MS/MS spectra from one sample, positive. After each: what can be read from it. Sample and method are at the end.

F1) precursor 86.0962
++++ >60% at m/z 86.0963 [precursor],44.0494 [C2H6N+ (loss of C3H6)].
++ 5-25% at m/z 69.0697 [C5H9+ (loss of NH3)],57.0572,43.0541 [C3H7+ (loss of C2H5N)],41.0385 [C3H5+ (loss of C2H7N)].
+ <5% at m/z 69.0332,58.0652 [C3H8N+ (loss of C2H4)],42.0337 [C2H4N+ (loss of C3H8)].
Which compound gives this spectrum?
The ion is C5H12N+. May be an in-source fragment. tR 13.0 min. Collision energy 50.

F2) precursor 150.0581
++++ >60% at m/z 61.0105 [C2H5S+ (loss of C3H7NO2)],56.0494 [C3H6N+ (loss of C2H6O2S)].
+++ 25-60% at m/z 104.0528 [C4H10NS+ (loss of CH2O2)].
++ 5-25% at m/z 133.0319 [C5H9O2S+ (loss of NH3)],102.0552 [C4H8NO2+ (loss of CH4S)],87.0262 [C4H7S+ (loss of CH5NO2)],84.0444 [C4H6NO+ (loss of CH6OS)],74.0238 [C2H4NO2+ (loss of C3H8S)].
+ <5% at m/z 43.0322.
What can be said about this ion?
[M+H]+ of Methionine (C5H11NO2S); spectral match. CSCCC(N)C(=O)O. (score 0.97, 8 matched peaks). tR 13.0 min. Collision energy 50.

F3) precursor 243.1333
++++ >60% at m/z 98.0963 [C6H12N+],84.0807 [C5H10N+].
+++ 25-60% at m/z 98.0604 [C5H8NO+],86.0966 [C5H12N+],70.0651 [C4H8N+].
++ 5-25% at m/z 84.0444 [C4H6NO+].
Best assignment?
The ion is C11H19N2O4+. tR 13.0 min. Collision energy 50.

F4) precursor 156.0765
++++ >60% at m/z 110.0711 [C5H8N3+ (loss of CH2O2)].
++ 5-25% at m/z 156.0766 [precursor],93.0447 [C5H5N2+ (loss of CH5NO2)],83.0602 [C4H7N2+ (loss of C2H3NO2)].
+ <5% at m/z 82.0526.
Which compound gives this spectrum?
The ion is C6H10N3O2+. Likely class: Carboxylic acids and derivatives. May be an in-source fragment. tR 13.0 min. Collision energy 50.

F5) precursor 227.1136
++++ >60% at m/z 110.0711 [C5H8N3+].
+++ 25-60% at m/z 156.0765 [C6H10N3O2+ (loss of C3H5NO)].
++ 5-25% at m/z 181.1331,153.1386,136.0865 [C7H10N3+ (loss of C2H5NO3)],114.0555 [C5H8NO2+],95.0601 [C5H7N2+],84.0807 [C5H10N+],82.0649 [C5H8N+],72.0803 [C4H10N+],70.0653 [C4H8N+],68.0493 [C4H6N+],58.0651 [C3H8N+].
What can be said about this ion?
Ion C9H15N4O3+, likely [M+H]+ of C9H14N4O3; structure open. Likely class: Carboxylic acids and derivatives. tR 13.0 min. Collision energy 50.
Candidates for C9H14N4O3 [M+H]+, with the chance of each: Alanylhistidine, CC(N)C(=O)NC(Cc1cnc[nH]1)C(=O)O 45% | Carnosine, NCCC(=O)NC(Cc1cnc[nH]1)C(=O)O 4% | not listed 51%

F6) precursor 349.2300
++++ >60% at m/z 175.1188 [C6H15N4O2+],70.0650 [C4H8N+].
+++ 25-60% at m/z 116.0708 [C5H10NO2+],60.0555.
++ 5-25% at m/z 328.9914,294.3638,158.0925 [C6H12N3O2+],130.0975 [C5H12N3O+].
What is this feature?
The ion is C12H29N8O4+. Likely class: Carboxylic acids and derivatives. tR 13.0 min. Collision energy 50.

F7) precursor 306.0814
++++ >60% at m/z 85.0285 [C4H5O2+],84.0443 [C4H6NO+].
+++ 25-60% at m/z 260.0739,182.0446 [C8H8NO4+],172.0605 [C7H10NO4+],126.0551 [C6H8NO2+],54.9338.
Identity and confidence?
Ion C11H16NO9+, likely [M+H]+ of C11H15NO9; structure open. tR 13.0 min. Collision energy 50.

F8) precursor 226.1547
++++ >60% at m/z 209.1285 [C11H17N2O2+ (loss of NH3)],125.0711 [C6H9N2O+],70.0652 [C4H8N+].
+++ 25-60% at m/z 84.0808 [C5H10N+].
++ 5-25% at m/z 204.1929,175.0851,154.0737 [C7H10N2O2+•],129.1020 [C6H13N2O+ (loss of C5H7NO)],88.9132.
Best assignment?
Ion C11H20N3O2+, likely [M+H]+ of C11H19N3O2; structure open. Likely class: Carboxylic acids and derivatives. tR 13.0 min. Collision energy 50.
Candidates for C11H19N3O2 [M+H]+, with the chance of each: NCCCCC1NC(=O)C2CCCN2C1=O 30% | not listed 70%

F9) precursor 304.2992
++++ >60% at m/z 91.0541 [C7H7+].
+++ 25-60% at m/z 304.2999 [precursor],58.0650 [C3H8N+].
++ 5-25% at m/z 212.2380,207.0189,186.9188,74.0224.
+ <5% at m/z 105.9745.
What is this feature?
Benzododecinium, CCCCCCCCCCCC[N+](C)(C)Cc1ccccc1 or a close isomer (C21H38N, [M]+). Likely class: Benzene and substituted derivatives. tR 13.0 min. Collision energy 50.
Candidates for C21H38N [M]+, with the chance of each: Benzododecinium, CCCCCCCCCCCC[N+](C)(C)Cc1ccccc1 96% | not listed 4%

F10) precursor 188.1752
++++ >60% at m/z 171.1491 [C9H19N2O+ (loss of NH3)],114.0912 [C6H12NO+ (*CCCCN=C(C)O)],58.0650 [C3H8N+].
+++ 25-60% at m/z 188.1754 [precursor],112.1118 [C7H14N+ (loss of C2H8N2O)],84.0808 [C5H10N+],72.0805 [C4H10N+].
++ 5-25% at m/z 154.0277,146.0602,145.0437,72.0444 [C3H6NO+].
What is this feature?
C9H21N3O, seen as [M+H]+. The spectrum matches N8-Acetylspermidine, CC(O)=NCCCCNCCCN (MSI level 2). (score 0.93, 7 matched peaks). tR 13.0 min. Collision energy 50.

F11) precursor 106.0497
++++ >60% at m/z 60.0443 [C2H6NO+ (loss of CH2O2)].
++ 5-25% at m/z 106.0498 [precursor],88.0395 [C3H6NO2+ (loss of H2O)],42.0338 [C2H4N+ (loss of CH2O2 + H2O)].
+ <5% at m/z 70.0288,63.0066.
What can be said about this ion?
The ion is C3H8NO3+. Likely class: Carboxylic acids and derivatives. May be an in-source fragment. tR 13.0 min. Collision energy 50.

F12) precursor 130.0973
++++ >60% at m/z 84.0806,71.0490 [C4H7O+ (loss of CH5N3)],70.0650 [C4H8N+ (loss of CH4N2O)].
+++ 25-60% at m/z 130.0975 [precursor],84.0443 [C4H6NO+ (loss of CH6N2)],60.0555.
++ 5-25% at m/z 88.0758 [C4H10NO+ (loss of CH2N2)],56.0494 [C3H6N+ (loss of C2H6N2O)],43.0541 [C3H7+ (loss of C2H5N3O)],41.0385 [C3H5+ (loss of C2H7N3O)].
+ <5% at m/z 43.0289.
Best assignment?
Ion C5H12N3O+, likely [M+H]+ of C5H11N3O; structure open. tR 13.0 min. Collision energy 50.
Candidates, with the chance of each: 4-guanidinobutanal, N=C(N)NCCCC=O as [M+H]+ 34% | 1-(diaminomethylidene)pyrrolidin-1-ium-2-ol, NC(N)=[N+]1CCCC1O as [M+H]+ 11% | not listed 55%

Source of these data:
Species: Escherichia coli
MS platform: Thermo Orbitrap Exploris 240
Time: 0 h
Dose: 4x MIC
Material: culture supernatant
Strain: clinical isolate
Project: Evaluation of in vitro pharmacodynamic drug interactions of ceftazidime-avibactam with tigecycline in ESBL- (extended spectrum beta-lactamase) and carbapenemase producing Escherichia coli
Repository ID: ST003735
